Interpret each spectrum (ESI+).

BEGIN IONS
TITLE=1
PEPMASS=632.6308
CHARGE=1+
264.268 100 C18H34N+
282.279 22 C18H36NO+
252.269 14 C17H34N+
265.272 7
368.389 3
292.300 2
283.282 2
614.623 1
632.624 1
END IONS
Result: Head-group and chain ions give ceramide: Cer 18:1;O2/24:0, C42H83NO3, [M+H-H2O]+. Retention time: 65.6 min.

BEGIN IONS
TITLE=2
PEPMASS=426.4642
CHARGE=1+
338.378 100 C23H48N+ (loss of C5H12O)
356.388 75 C23H50NO+ (loss of C5H10)
426.466 55 C28H60NO+ precursor
340.393 9 C23H50N+ (loss of C5H10O)
339.385 4
382.440 4
324.362 3
100.112 2
282.315 2
114.128 1
212.237 1
128.143 1
296.331 1
156.174 1
END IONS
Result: Ion formula C28H60NO+; adduct and structure open. Class: Organonitrogen compounds. (p = 0.98). Retention time: 68.3 min.

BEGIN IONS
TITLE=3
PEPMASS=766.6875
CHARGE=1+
521.456 100 C33H61O4+
495.440 53 C31H59O4+
549.487 46 C35H65O4+
467.409 37 C29H55O4+
493.424 28 C31H57O4+
95.085 21 C7H11+
109.101 19 C8H13+
211.205 15 C14H27O+
522.458 13
123.117 11 C9H15+
237.221 9 C16H29O+
183.174 9 C12H23O+
97.101 9 C7H13+
135.117 7 C10H15+
END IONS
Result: triacylglycerol; TG 44:1; C47H88O6; [M+NH4]+. Only the total of carbons and double bonds is known. Retention time: 68.6 min.

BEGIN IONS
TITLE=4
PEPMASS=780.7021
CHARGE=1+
535.471 100 C34H63O4+
507.440 61 C32H59O4+
509.455 57 C32H61O4+
95.085 56 C7H11+
521.455 48 C33H61O4+
495.440 47 C31H59O4+
109.101 42 C8H13+
563.502 32 C36H67O4+
481.424 31 C30H57O4+
123.117 27 C9H15+
523.471 22 C33H63O4+
211.205 22 C14H27O+
97.101 21 C7H13+
135.117 21 C10H15+
END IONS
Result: Lipid: TG 45:1 (C48H90O6, [M+NH4]+). Sum composition; the individual chains are not resolved. Retention time: 69.2 min.

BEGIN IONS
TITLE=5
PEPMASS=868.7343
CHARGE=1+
523.471 100 C33H63O4+
524.475 37
595.471 24 C39H63O4+
95.085 24 C7H11+
623.502 22 C41H67O4+
109.101 17 C8H13+
211.205 13 C14H27O+
624.505 12
596.475 12
131.085 12 C10H11+
123.117 11 C9H15+
239.237 9 C16H31O+
313.273 9 C19H37O3+
91.054 9 C7H7+
END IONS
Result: Lipid: TG 52:6 (C55H94O6, [M+NH4]+). Sum composition; the individual chains are not resolved. Retention time: 69.3 min.

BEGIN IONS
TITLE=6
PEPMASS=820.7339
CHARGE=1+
521.455 100 C33H61O4+
549.487 94 C35H65O4+
575.502 68 C37H67O4+
95.085 19 C7H11+
547.471 15 C35H63O4+
265.252 15 C18H33O+
237.221 15 C16H29O+
109.101 14 C8H13+
603.534 11 C39H71O4+
135.117 11 C10H15+
121.101 11 C9H13+
97.101 10 C7H13+
211.205 9 C14H27O+
123.116 9 C9H15+
END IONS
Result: Level 3: TG 48:2 | C51H94O6 | [M+NH4]+. Retention time: 69.6 min.

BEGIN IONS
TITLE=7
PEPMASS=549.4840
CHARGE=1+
95.085 100 C7H11+
109.101 63 C8H13+
121.101 44 C9H13+
549.486 42 C35H65O4+ precursor
135.117 40 C10H15+
97.101 37 C7H13+
123.117 31 C9H15+
149.132 19 C11H17+
111.116 19 C8H15+
137.132 17 C10H17+
107.085 16 C8H11+
93.069 15 C7H9+
211.205 9 C14H27O+
237.221 8 C16H29O+
END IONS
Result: Ion formula C35H65O4+; adduct and structure open. Class: Glycerolipids. (p = 0.99). Retention time: 69.7 min.

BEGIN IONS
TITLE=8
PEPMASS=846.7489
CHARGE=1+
184.073 100
575.502 93 C37H67O4+
576.506 78
547.470 72 C35H63O4+
548.474 47
95.085 23 C7H11+
121.101 23 C9H13+
109.101 20 C8H13+
237.220 20 C16H29O+
135.117 19 C10H15+
265.251 18 C18H33O+
97.101 16 C7H13+
123.117 11 C9H15+
149.132 11 C11H17+
END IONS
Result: triacylglycerol; TG 50:3; C53H96O6; [M+NH4]+. Retention time: 69.7 min.

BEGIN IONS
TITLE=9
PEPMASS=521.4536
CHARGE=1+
521.455 100 C33H61O4+ precursor
95.085 61 C7H11+
109.101 50 C8H13+
121.101 32 C9H13+
135.117 32 C10H15+
123.117 26 C9H15+
97.101 26 C7H13+
211.205 16 C14H27O+
111.116 16 C8H15+
137.132 15 C10H17+
237.221 14 C16H29O+
149.132 14 C11H17+
219.210 11 C16H27+
183.174 10 C12H23O+
END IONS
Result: Ion formula C33H61O4+; adduct and structure open. Class: Glycerolipids. (p = 1.00). Retention time: 69.7 min.

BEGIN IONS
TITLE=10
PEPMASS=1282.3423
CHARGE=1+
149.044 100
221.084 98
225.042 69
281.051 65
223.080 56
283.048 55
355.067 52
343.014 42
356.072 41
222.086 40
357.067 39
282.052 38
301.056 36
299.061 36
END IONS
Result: Unassigned. Retention time: 69.9 min.

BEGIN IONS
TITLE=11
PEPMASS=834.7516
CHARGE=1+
535.471 100 C34H63O4+
184.073 74
549.487 74 C35H65O4+
589.518 56 C38H69O4+
563.502 55 C36H67O4+
575.503 28 C37H67O4+
561.487 26 C36H65O4+
95.085 26 C7H11+
536.474 19
109.101 17 C8H13+
121.101 16 C9H13+
185.077 15
265.252 15 C18H33O+
135.117 15 C10H15+
END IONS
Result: Level 3: TG 49:2 | C52H96O6 | [M+NH4]+. Only the total of carbons and double bonds is known. Retention time: 70.0 min.

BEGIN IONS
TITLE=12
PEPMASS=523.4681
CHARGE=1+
523.471 100 C33H63O4+ precursor
95.085 53 C7H11+
109.101 39 C8H13+
123.117 22 C9H15+
211.205 21 C14H27O+
97.101 15 C7H13+
239.236 14 C16H31O+
137.132 12 C10H17+
111.116 10 C8H15+
151.148 4 C11H19+
193.195 4 C14H25+
221.226 3 C16H29+
125.132 2 C9H17+
165.164 2
END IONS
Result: Ion formula C33H63O4+; adduct and structure open. Class: Glycerolipids. (p = 0.96). Retention time: 70.4 min.

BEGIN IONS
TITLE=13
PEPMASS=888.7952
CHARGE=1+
95.085 100 C7H11+
109.101 81 C8H13+
121.101 77 C9H13+
590.521 77
135.117 74 C10H15+
97.101 58 C7H13+
589.518 51 C38H69O4+
265.253 39 C18H33O+
107.085 34 C8H11+
149.132 34 C11H17+
123.117 33 C9H15+
93.070 30 C7H9+
604.538 28
603.535 26 C39H71O4+
END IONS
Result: Lipid: TG 53:3 (C56H102O6, [M+NH4]+). Retention time: 70.9 min.

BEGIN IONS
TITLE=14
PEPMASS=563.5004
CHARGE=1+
563.502 100 C36H67O4+ precursor
95.085 76 C7H11+
109.101 51 C8H13+
135.117 34 C10H15+
97.101 33 C7H13+
121.101 32 C9H13+
123.117 26 C9H15+
111.116 18 C8H15+
149.132 16 C11H17+
251.236 15 C17H31O+
137.132 14 C10H17+
151.148 10 C11H19+
107.085 9 C8H11+
239.236 9 C16H31O+
END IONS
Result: Ion formula C36H67O4+; adduct and structure open. Class: Glycerolipids. (p = 0.99). Retention time: 70.9 min.

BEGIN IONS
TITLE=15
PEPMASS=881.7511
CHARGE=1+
881.755 100 C55H102NaO6+ precursor
577.518 21
599.500 21
625.516 11 C39H70NaO4+
603.534 9
600.504 5
578.522 5
626.519 3
604.537 2
265.252 2 C18H33O+
184.073 2
95.085 1 C7H11+
109.101 1 C8H13+
239.237 1
END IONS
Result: Likely formula C55H102O6 ([M+Na]+, ion C55H102NaO6+). Class: Glycerolipids. (p = 0.94). Retention time: 71.2 min.

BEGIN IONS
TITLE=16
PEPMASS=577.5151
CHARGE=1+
577.518 100 C37H69O4+ precursor
95.085 56 C7H11+
109.101 41 C8H13+
97.101 27 C7H13+
135.117 25 C10H15+
121.101 23 C9H13+
123.117 20 C9H15+
265.252 19 C18H33O+
239.237 13 C16H31O+
149.132 13 C11H17+
111.117 12 C8H15+
247.242 11 C18H31+
137.132 9 C10H17+
107.085 7 C8H11+
END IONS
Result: Ion formula C37H69O4+; adduct and structure open. (p = 1.00). Retention time: 71.4 min.

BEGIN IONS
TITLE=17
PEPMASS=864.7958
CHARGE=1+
591.533 100 C38H71O4+
565.518 99 C36H69O4+
577.517 88 C37H69O4+
95.085 19 C7H11+
109.101 17 C8H13+
563.502 16 C36H67O4+
265.252 13 C18H33O+
605.550 12 C39H73O4+
551.501 12 C35H67O4+
239.236 11 C16H31O+
97.101 10 C7H13+
123.116 10 C9H15+
311.236 9 C22H31O+
111.117 6 C8H15+
END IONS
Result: [M+NH4]+ of TG 51:1, C54H102O6 (rule-based lipid annotation). Retention time: 71.5 min.

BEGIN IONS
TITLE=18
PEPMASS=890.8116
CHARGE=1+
311.236 100 C22H31O+
293.225 20 C22H29+
95.085 16 C7H11+
135.117 12 C10H15+
213.162 12
283.241 10 C21H31+
227.178 9 C17H23+
109.101 9 C8H13+
121.101 9 C9H13+
97.101 9 C7H13+
591.530 8
159.116 8 C12H15+
149.999 8
131.085 7 C10H11+
END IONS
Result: Best ion formula, uncertain: C56H108NO6+. Retention time: 71.5 min.

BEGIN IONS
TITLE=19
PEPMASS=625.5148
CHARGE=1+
95.085 100 C7H11+
625.517 87 C41H69O4+ precursor
339.289 79 C21H39O3+
119.085 66 C9H11+
109.101 65 C8H13+
91.054 59 C7H7+
131.085 57 C10H11+
105.069 51 C8H9+
121.101 49 C9H13+
93.069 45 C7H9+
135.116 43 C10H15+
133.101 42 C10H13+
117.069 34 C9H9+
107.085 33 C8H11+
END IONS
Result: Ion formula C41H69O4+; adduct and structure open. Class: Glycerolipids. (p = 0.98). Retention time: 71.6 min.

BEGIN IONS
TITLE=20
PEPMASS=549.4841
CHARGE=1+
95.085 100 C7H11+
549.486 91 C35H65O4+ precursor
109.101 68 C8H13+
135.117 52 C10H15+
121.101 48 C9H13+
97.101 41 C7H13+
123.116 38 C9H15+
137.132 23 C10H17+
111.116 21 C8H15+
93.069 17 C7H9+
149.132 16 C11H17+
237.221 14 C16H29O+
107.085 14 C8H11+
219.210 11 C16H27+
END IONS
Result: Ion formula C35H65O4+; adduct and structure open. Class: Glycerolipids. (p = 0.99). Retention time: 71.8 min.

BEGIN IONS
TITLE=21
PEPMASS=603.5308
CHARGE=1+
603.533 100 C39H71O4+ precursor
95.085 71 C7H11+
135.117 54 C10H15+
121.101 53 C9H13+
265.252 52 C18H33O+
109.101 50 C8H13+
97.101 45 C7H13+
149.132 29 C11H17+
111.116 23 C8H15+
247.241 21 C18H31+
123.116 20 C9H15+
107.085 16 C8H11+
93.069 14 C7H9+
163.148 9 C12H19+
END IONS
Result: Ion formula C39H71O4+; adduct and structure open. Class: Glycerolipids. (p = 1.00). Retention time: 71.9 min.

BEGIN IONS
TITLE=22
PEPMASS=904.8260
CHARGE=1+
605.549 100 C39H73O4+
603.533 40 C39H71O4+
577.517 24 C37H69O4+
631.565 17 C41H75O4+
265.251 15
95.085 9 C7H11+
109.101 6 C8H13+
97.101 6 C7H13+
121.101 6 C9H13+
658.937 5
823.628 5
520.639 5
111.117 4 C8H15+
135.116 4 C10H15+
END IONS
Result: Lipid: TG 54:2 (C57H106O6, [M+NH4]+). Retention time: 72.0 min.

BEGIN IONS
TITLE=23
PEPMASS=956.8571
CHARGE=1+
657.581 100 C43H77O4+
603.534 42 C39H71O4+
658.584 37
95.085 30 C7H11+
629.550 27 C41H73O4+
265.252 22 C18H33O+
109.101 22 C8H13+
631.565 21 C41H75O4+
659.597 19 C43H79O4+
121.101 18 C9H13+
135.117 18 C10H15+
601.518 15 C39H69O4+
604.538 13
123.117 13 C9H15+
END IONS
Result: triacylglycerol; TG 58:4; C61H110O6; [M+NH4]+. Only the total of carbons and double bonds is known. Retention time: 72.1 min.

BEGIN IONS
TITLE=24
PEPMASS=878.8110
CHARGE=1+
577.518 100 C37H69O4+
605.550 94 C39H73O4+
579.534 87 C37H71O4+
95.085 15 C7H11+
265.252 13 C18H33O+
109.101 12 C8H13+
239.237 10 C16H31O+
97.101 9 C7H13+
123.117 8 C9H15+
551.503 7 C35H67O4+
607.565 6 C39H75O4+
267.268 6 C18H35O+
135.117 5 C10H15+
549.486 5 C35H65O4+
END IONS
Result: [M+NH4]+ of TG 52:1, C55H104O6 (rule-based lipid annotation). Retention time: 72.1 min.

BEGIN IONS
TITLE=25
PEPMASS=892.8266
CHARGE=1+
591.533 100 C38H71O4+
593.550 84 C38H73O4+
605.549 75 C39H73O4+
619.564 66 C40H75O4+
311.236 44 C22H31O+
579.534 27 C37H71O4+
95.085 26 C7H11+
577.517 24 C37H69O4+
109.101 19 C8H13+
97.100 12 C7H13+
265.252 11 C18H33O+
123.117 11 C9H15+
565.512 11
267.268 8 C18H35O+
END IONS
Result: [M+NH4]+ of TG 53:1, C56H106O6 (rule-based lipid annotation). Retention time: 72.2 min.

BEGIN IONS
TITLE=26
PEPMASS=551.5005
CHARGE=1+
95.085 100 C7H11+
551.502 78 C35H67O4+ precursor
109.101 71 C8H13+
123.117 38 C9H15+
97.101 33 C7H13+
239.237 28 C16H31O+
137.132 18 C10H17+
439.202 11
111.117 10 C8H15+
495.266 7
151.148 7 C11H19+
221.226 6 C16H29+
165.164 4 C12H21+
125.132 4
END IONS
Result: Ion formula C35H67O4+; adduct and structure open. Class: Glycerolipids. (p = 1.00). Retention time: 72.3 min.

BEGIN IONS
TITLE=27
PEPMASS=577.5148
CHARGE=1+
577.517 100 C37H69O4+ precursor
95.085 35 C7H11+
109.101 25 C8H13+
265.252 17 C18H33O+
97.101 16 C7H13+
135.116 15 C10H15+
121.101 14 C9H13+
123.116 13 C9H15+
239.236 11 C16H31O+
111.116 8 C8H15+
247.242 7 C18H31+
149.132 7 C11H17+
137.132 6 C10H17+
107.085 5 C8H11+
END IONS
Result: Ion formula C37H69O4+; adduct and structure open. Class: Glycerolipids. (p = 1.00). Retention time: 72.5 min.

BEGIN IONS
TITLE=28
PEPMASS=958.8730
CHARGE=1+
659.596 100 C43H79O4+
660.599 62
603.534 43 C39H71O4+
631.565 40 C41H75O4+
632.569 24
604.537 23
265.252 23 C18H33O+
95.085 21 C7H11+
109.101 15 C8H13+
135.117 13 C10H15+
121.101 12 C9H13+
577.518 11 C37H69O4+
97.101 11 C7H13+
685.612 9 C45H81O4+
END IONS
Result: triacylglycerol; TG 58:3; C61H112O6; [M+NH4]+. Retention time: 72.5 min.

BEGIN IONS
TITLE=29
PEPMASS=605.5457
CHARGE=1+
95.085 100 C7H11+
109.101 73 C8H13+
605.550 71 C39H73O4+ precursor
97.101 54 C7H13+
135.117 39 C10H15+
121.101 38 C9H13+
123.117 33 C9H15+
111.117 25 C8H15+
265.252 23 C18H33O+
149.132 20 C11H17+
137.132 15 C10H17+
93.070 14 C7H9+
107.085 14 C8H11+
247.242 12 C18H31+
END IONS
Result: Ion formula C39H73O4+; adduct and structure open. (p = 0.96). Retention time: 72.6 min.

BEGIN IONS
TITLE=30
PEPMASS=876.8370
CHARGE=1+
577.518 100 C37H69O4+
603.534 48
265.252 15 C18H33O+
95.085 9 C7H11+
109.101 7 C8H13+
121.101 5 C9H13+
135.117 5 C10H15+
184.073 5
239.237 5 C16H31O+
97.101 5 C7H13+
247.242 5 C18H31+
123.117 4 C9H15+
605.548 4 C39H73O4+
575.505 4
END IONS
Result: Formula only (level 4): C56H106O5, [M+NH4]+. Retention time: 72.7 min.

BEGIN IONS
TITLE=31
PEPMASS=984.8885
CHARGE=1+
685.612 100 C45H81O4+
601.518 39 C39H69O4+
687.628 34 C45H83O4+
95.085 32 C7H11+
603.534 31 C39H71O4+
109.101 25 C8H13+
683.595 23 C45H79O4+
629.550 22 C41H73O4+
265.252 19 C18H33O+
661.613 18 C43H81O4+
121.101 18 C9H13+
135.117 17 C10H15+
123.117 16 C9H15+
657.580 15 C43H77O4+
END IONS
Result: Level 3: TG 60:4 | C63H114O6 | [M+NH4]+. Retention time: 72.8 min.

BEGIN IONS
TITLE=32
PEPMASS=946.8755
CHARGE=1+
648.600 100
674.616 59
647.596 49 C42H79O4+
578.522 38
646.585 38
311.237 37 C22H31O+
95.085 37 C7H11+
606.553 30
592.537 28
634.585 27
109.101 27 C8H13+
620.568 26
673.612 23 C44H81O4+
97.101 21 C7H13+
END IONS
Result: Level 3: TG 57:2 | C60H112O6 | [M+NH4]+. Sum composition; the individual chains are not resolved. Retention time: 72.8 min.

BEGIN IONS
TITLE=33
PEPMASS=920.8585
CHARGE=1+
620.568 100
622.584 85
648.599 62
95.085 53 C7H11+
621.577 51
592.537 49
606.553 49
619.565 41 C40H75O4+
109.101 39 C8H13+
634.583 36
97.101 30 C7H13+
608.568 28
123.117 27 C9H15+
311.236 26 C22H31O+
END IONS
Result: [M+NH4]+ of TG 55:1, C58H110O6 (rule-based lipid annotation). Retention time: 72.9 min.

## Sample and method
Organism: Homo sapiens
Acquired on: LTQ Orbitrap Velos
Sample metadata: material: Calu-3 2B4 cells; treatment: mock infection; method: lipidomics, positive mode; time: 24 hours
Study: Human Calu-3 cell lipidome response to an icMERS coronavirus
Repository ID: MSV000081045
